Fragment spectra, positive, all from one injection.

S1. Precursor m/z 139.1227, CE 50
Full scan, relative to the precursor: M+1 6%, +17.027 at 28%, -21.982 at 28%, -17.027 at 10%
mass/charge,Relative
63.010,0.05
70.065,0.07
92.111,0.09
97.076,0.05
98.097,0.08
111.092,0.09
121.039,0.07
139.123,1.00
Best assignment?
Composition C8H15N2+; not identified further. Confidence 0.99. Eluted at 14.0 min.
Peak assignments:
m/z 139.123 C8H15N2+ precursor
m/z 111.092 C6H11N2+ (loss of C2H4)
m/z 98.097 C6H12N+ (loss of C2H3N)
m/z 97.076 C5H9N2+ (loss of C3H6)
m/z 70.065 C4H8N+ (loss of C4H7N)

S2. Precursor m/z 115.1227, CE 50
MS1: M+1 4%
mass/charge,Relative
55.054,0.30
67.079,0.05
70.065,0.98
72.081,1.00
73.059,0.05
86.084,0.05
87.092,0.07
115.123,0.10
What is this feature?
Likely formula C6H14N2 ([M+H]+, ion C6H15N2+). Likely class: Organonitrogen compounds. Confidence 0.93. Eluted at 14.0 min.
Peak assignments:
m/z 115.123 C6H15N2+ precursor
m/z 87.092 C4H11N2+ (loss of C2H4)
m/z 72.081 C4H10N+ (loss of C2H5N)
m/z 70.065 C4H8N+ (loss of C2H7N)
m/z 55.054 C4H7+ (loss of C2H8N2)

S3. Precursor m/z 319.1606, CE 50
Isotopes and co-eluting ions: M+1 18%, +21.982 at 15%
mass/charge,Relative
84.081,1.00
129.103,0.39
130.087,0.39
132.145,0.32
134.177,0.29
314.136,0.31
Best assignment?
Likely formula C12H22N4O6 ([M+H]+, ion C12H23N4O6+). Confidence 0.94. Eluted at 14.0 min.
Chance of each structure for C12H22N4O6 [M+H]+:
glycylaspartyllysine, NCCCCC(NC(=O)C(CC(=O)O)NC(=O)CN)C(=O)O 0.09
aspartylglycyllysine, NCCCCC(NC(=O)CNC(=O)C(N)CC(=O)O)C(=O)O 0.04
other 0.87
Peak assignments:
m/z 130.087 C6H12NO2+
m/z 129.103 C6H13N2O+
m/z 84.081 C5H10N+

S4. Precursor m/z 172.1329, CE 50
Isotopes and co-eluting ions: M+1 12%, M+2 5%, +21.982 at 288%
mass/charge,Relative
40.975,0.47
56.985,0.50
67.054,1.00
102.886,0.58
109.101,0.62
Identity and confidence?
Composition C9H18NO2+; not identified further. Confidence 0.99. Eluted at 14.0 min.
Peak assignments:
m/z 109.101 C8H13+ (loss of CH5NO2)
m/z 67.054 C5H7+

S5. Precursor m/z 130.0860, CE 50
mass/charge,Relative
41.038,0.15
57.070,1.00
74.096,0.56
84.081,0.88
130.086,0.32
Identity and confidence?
Likely formula C6H11NO2 ([M+H]+, ion C6H12NO2+). Confidence 0.96. Eluted at 14.0 min.
Chance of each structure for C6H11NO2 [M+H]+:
Pipecolic acid, O=C(O)C1CCCCN1 0.21
2-imino-4-methylpentanoic acid, CC(C)CC(=N)C(=O)O 0.03
other 0.76
Peak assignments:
m/z 130.086 C6H12NO2+ precursor
m/z 84.081 C5H10N+ (loss of CH2O2)
m/z 74.096 C4H12N+ (loss of C2O2)
m/z 57.070 C4H9+ (loss of C2H3NO2)
m/z 41.038 C3H5+ (loss of C3H7NO2)

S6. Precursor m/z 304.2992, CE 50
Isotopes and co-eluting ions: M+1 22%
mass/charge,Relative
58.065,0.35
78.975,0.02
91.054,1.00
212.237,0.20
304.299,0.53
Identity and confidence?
Benzododecinium, CCCCCCCCCCCC[N+](C)(C)Cc1ccccc1 or a close isomer (C21H38N, [M]+). Likely class: Benzene and substituted derivatives. Confidence 0.97. Eluted at 14.0 min.
Chance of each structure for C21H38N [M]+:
Benzododecinium, CCCCCCCCCCCC[N+](C)(C)Cc1ccccc1 0.97
other 0.03
Peak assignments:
m/z 304.299 C21H38N+ precursor
m/z 212.237 C14H30N+ (loss of C7H8)
m/z 91.054 C7H7+
m/z 58.065 C3H8N+

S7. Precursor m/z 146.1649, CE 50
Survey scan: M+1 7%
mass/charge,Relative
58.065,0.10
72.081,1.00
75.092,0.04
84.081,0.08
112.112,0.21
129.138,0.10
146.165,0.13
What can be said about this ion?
[M+H]+, C7H19N3, NCCCCNCCCN, spermidine [level 2]. (Organic nitrogen compounds / Organonitrogen compounds). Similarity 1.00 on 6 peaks. Eluted at 14.0 min.
Peak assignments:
m/z 146.165 C7H20N3+ precursor
m/z 129.138 C7H17N2+ (loss of NH3)
m/z 75.092 C3H11N2+ (loss of C4H9N)
m/z 72.081 C4H10N+ (piece *CCCCN)
m/z 58.065 C3H8N+ (loss of C4H12N2)

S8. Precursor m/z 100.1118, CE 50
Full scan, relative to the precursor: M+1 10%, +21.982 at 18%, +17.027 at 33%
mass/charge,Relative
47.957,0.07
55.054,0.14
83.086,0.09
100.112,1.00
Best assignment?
Composition C6H14N+; not identified further. Confidence 1.00. Eluted at 14.0 min.
Peak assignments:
m/z 100.112 C6H14N+ precursor
m/z 83.086 C6H11+ (loss of NH3)
m/z 55.054 C4H7+ (loss of C2H7N)

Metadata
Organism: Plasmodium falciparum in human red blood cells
Acquired on: Thermo Orbitrap Exploris 240
Time: 8 h
Material: red blood cells
Treatment: vehicle (DMSO)
Strain: PfD7-GFP
Health: infected
This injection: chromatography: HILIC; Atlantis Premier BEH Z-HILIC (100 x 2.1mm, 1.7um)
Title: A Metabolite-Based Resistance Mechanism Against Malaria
